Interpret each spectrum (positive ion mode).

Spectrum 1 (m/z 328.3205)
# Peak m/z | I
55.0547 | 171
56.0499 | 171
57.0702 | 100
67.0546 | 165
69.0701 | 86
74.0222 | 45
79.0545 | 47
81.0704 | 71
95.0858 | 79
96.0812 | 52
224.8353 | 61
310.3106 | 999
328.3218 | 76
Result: Ion C20H42NO2+, likely [M+H]+ of C20H41NO2; structure open. Class: Organooxygen compounds. Confidence 0.93. It comes off at 6.0 min. Collision energy 53.
Peaks:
  m/z 55.0547 C4H7+
  m/z 56.0499 C3H6N+
  m/z 57.0702 C4H9+
  m/z 67.0546 C5H7+
  m/z 69.0701 C5H9+
  m/z 79.0545 C6H7+
  m/z 81.0704 C6H9+
  m/z 95.0858 C7H11+
  m/z 96.0812 C6H10N+
  m/z 310.3106 C20H40NO+ loss of H2O
  m/z 328.3218 precursor

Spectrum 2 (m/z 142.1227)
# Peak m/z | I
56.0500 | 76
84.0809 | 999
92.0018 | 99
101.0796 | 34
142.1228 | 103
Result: Ion C8H16NO+, likely [M+H]+ of C8H15NO; structure open. Confidence 0.96. It comes off at 6.1 min. Collision energy 53.
Peaks:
  m/z 56.0500 C3H6N+ loss of C5H10O
  m/z 84.0809 C5H10N+ loss of C3H6O
  m/z 142.1228 precursor
Chance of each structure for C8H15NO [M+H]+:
  0.42 Pelletierine, CC(=O)CC1CCCCN1
  0.07 Hygrine, CC(=O)CC1CCCN1C
  0.05 3-prop-2-enoxypiperidine, C=CCOC1CCCNC1
  0.46 something else

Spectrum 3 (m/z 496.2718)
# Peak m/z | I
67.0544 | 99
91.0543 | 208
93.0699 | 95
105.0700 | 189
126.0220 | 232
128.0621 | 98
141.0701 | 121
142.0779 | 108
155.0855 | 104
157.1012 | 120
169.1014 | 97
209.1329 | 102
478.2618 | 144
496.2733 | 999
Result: Best ion formula, uncertain: C26H42NO6S+. Another ion of the same compound would help confirm this. Confidence 0.67. It comes off at 6.1 min. Collision energy 53.
Peaks:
  m/z 67.0544 C5H7+
  m/z 91.0543 C7H7+
  m/z 93.0699 C7H9+
  m/z 105.0700 C8H9+
  m/z 126.0220 C2H8NO3S+
  m/z 128.0621 C10H8+•
  m/z 141.0701 C11H9+
  m/z 142.0779 C11H10+•
  m/z 155.0855 C12H11+
  m/z 157.1012 C12H13+
  m/z 169.1014 C13H13+
  m/z 209.1329 C16H17+
  m/z 478.2618 C26H40NO5S+ loss of H2O
  m/z 496.2733 precursor

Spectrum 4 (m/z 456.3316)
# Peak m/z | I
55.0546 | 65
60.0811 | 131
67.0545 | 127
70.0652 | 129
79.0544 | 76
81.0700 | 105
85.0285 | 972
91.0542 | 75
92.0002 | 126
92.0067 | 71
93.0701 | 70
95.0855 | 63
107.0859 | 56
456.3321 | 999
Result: Fragments are those of a acylcarnitine. Mass fits CAR 18:2;O2, C25H45NO6, as [M+H]+. The places of the oxygens and of any double bond are not determined. It comes off at 6.2 min. Collision energy 53.
Peaks:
  m/z 55.0546 C4H7+
  m/z 60.0811 C3H10N+
  m/z 67.0545 C5H7+
  m/z 70.0652 C4H8N+
  m/z 79.0544 C6H7+
  m/z 81.0700 C6H9+
  m/z 85.0285 C4H5O2+
  m/z 91.0542 C7H7+
  m/z 93.0701 C7H9+
  m/z 95.0855 C7H11+
  m/z 107.0859 C8H11+
  m/z 456.3321 precursor

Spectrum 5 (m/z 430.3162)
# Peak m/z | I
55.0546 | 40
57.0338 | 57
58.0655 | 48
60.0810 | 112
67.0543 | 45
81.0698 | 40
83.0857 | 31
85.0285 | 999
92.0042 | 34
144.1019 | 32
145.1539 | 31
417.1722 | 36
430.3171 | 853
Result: Fragments are those of a acylcarnitine. Mass fits CAR 16:1;O2, C23H43NO6, as [M+H]+. The places of the oxygens and of any double bond are not determined. It comes off at 6.2 min. Collision energy 53.
Peaks:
  m/z 55.0546 C4H7+
  m/z 57.0338 C3H5O+
  m/z 58.0655 C3H8N+
  m/z 60.0810 C3H10N+
  m/z 67.0543 C5H7+
  m/z 85.0285 C4H5O2+
  m/z 430.3171 precursor

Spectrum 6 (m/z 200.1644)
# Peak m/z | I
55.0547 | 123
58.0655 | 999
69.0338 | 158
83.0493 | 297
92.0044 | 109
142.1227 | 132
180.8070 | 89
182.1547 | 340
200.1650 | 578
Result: Composition C11H22NO2+; not identified further. Confidence 1.00. It comes off at 6.2 min. Collision energy 53.
Peaks:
  m/z 55.0547 C4H7+
  m/z 58.0655 C3H8N+
  m/z 69.0338 C4H5O+
  m/z 83.0493 C5H7O+
  m/z 142.1227 C8H16NO+ loss of C3H6O
  m/z 182.1547 C11H20NO+ loss of H2O
  m/z 200.1650 precursor

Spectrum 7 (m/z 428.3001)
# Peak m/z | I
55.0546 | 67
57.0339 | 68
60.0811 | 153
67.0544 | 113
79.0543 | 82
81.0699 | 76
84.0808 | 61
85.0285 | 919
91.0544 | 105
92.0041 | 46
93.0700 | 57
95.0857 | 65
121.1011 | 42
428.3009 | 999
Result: Level 3: CAR 16:2;O2 | C23H41NO6 | [M+H]+. The places of the oxygens and of any double bond are not determined. It comes off at 6.3 min. Collision energy 53.
Peaks:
  m/z 55.0546 C4H7+
  m/z 57.0339 C3H5O+
  m/z 60.0811 C3H10N+
  m/z 67.0544 C5H7+
  m/z 79.0543 C6H7+
  m/z 81.0699 C6H9+
  m/z 84.0808 C5H10N+
  m/z 85.0285 C4H5O2+
  m/z 91.0544 C7H7+
  m/z 93.0700 C7H9+
  m/z 95.0857 C7H11+
  m/z 121.1011 C9H13+
  m/z 428.3009 precursor

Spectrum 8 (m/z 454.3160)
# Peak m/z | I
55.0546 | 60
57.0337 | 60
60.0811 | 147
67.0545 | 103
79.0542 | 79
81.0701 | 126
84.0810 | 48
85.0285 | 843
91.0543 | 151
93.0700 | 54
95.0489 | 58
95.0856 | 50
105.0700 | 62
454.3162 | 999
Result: [M+H]+ of CAR 18:3;O2, C25H43NO6 (rule-based lipid annotation). It comes off at 6.3 min. Collision energy 53.
Peaks:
  m/z 55.0546 C4H7+
  m/z 57.0337 C3H5O+
  m/z 60.0811 C3H10N+
  m/z 67.0545 C5H7+
  m/z 79.0542 C6H7+
  m/z 81.0701 C6H9+
  m/z 84.0810 C5H10N+
  m/z 85.0285 C4H5O2+
  m/z 91.0543 C7H7+
  m/z 93.0700 C7H9+
  m/z 95.0489 C6H7O+
  m/z 95.0856 C7H11+
  m/z 105.0700 C8H9+
  m/z 454.3162 precursor

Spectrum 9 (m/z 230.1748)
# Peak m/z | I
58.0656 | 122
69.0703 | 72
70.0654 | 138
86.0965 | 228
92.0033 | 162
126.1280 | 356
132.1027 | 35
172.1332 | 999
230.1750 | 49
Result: Ion C12H24NO3+, likely [M+H]+ of C12H23NO3; structure open. Class: Carboxylic acids and derivatives. Confidence 0.92. It comes off at 6.3 min. Collision energy 53.
Peaks:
  m/z 58.0656 C3H8N+
  m/z 69.0703 C5H9+
  m/z 70.0654 C4H8N+
  m/z 86.0965 C5H12N+
  m/z 126.1280 C8H16N+
  m/z 172.1332 C9H18NO2+ loss of C3H6O
  m/z 230.1750 precursor
Chance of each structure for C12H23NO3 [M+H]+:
  0.08 4-methyl-2-[(2-methyl-4-oxopentan-2-yl)amino]pentanoic acid, CC(=O)CC(C)(C)NC(CC(C)C)C(=O)O
  0.05 CCC(C)C(NC(C)(C)CC(C)=O)C(=O)O (in silico)
  0.87 something else

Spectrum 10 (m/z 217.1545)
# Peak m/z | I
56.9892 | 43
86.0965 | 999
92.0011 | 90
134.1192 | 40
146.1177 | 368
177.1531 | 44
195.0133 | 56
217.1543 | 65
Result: Ion C10H21N2O3+, likely [M+H]+ of C10H20N2O3; structure open. Class: Carboxylic acids and derivatives. Confidence 0.98. It comes off at 6.3 min. Collision energy 53.
Peaks:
  m/z 86.0965 C5H12N+
  m/z 146.1177 C7H16NO2+ loss of C3H5NO
  m/z 217.1543 precursor

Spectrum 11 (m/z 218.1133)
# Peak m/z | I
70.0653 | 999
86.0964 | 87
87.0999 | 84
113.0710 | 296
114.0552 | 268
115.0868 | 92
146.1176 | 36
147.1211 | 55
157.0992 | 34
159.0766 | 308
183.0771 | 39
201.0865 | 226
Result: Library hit: Acetylcitrulline; C8H15N3O4; [M+H]+; C(CNC(N)=O)CC(NC(C)=O)C(=O)O. (Organic acids and derivatives > Carboxylic acids and derivatives). It comes off at 6.4 min. Collision energy 53.
Peaks:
  m/z 70.0653 C4H8N+
  m/z 113.0710 C5H9N2O+
  m/z 114.0552 C5H8NO2+
  m/z 115.0868 C5H11N2O+
  m/z 159.0766 C6H11N2O3+ (*C(CCCNC(N)=O)C(=O)O)
  m/z 183.0771 C8H11N2O3+ loss of H2O + NH3
  m/z 201.0865 C8H13N2O4+ loss of NH3

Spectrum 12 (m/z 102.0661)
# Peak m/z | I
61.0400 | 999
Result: Composition C3H8N3O+; not identified further. Confidence 1.00. It comes off at 6.5 min. Collision energy 53.

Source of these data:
MS platform: Thermo Q Exactive Orbitrap
Run type: pooled QC
Sample: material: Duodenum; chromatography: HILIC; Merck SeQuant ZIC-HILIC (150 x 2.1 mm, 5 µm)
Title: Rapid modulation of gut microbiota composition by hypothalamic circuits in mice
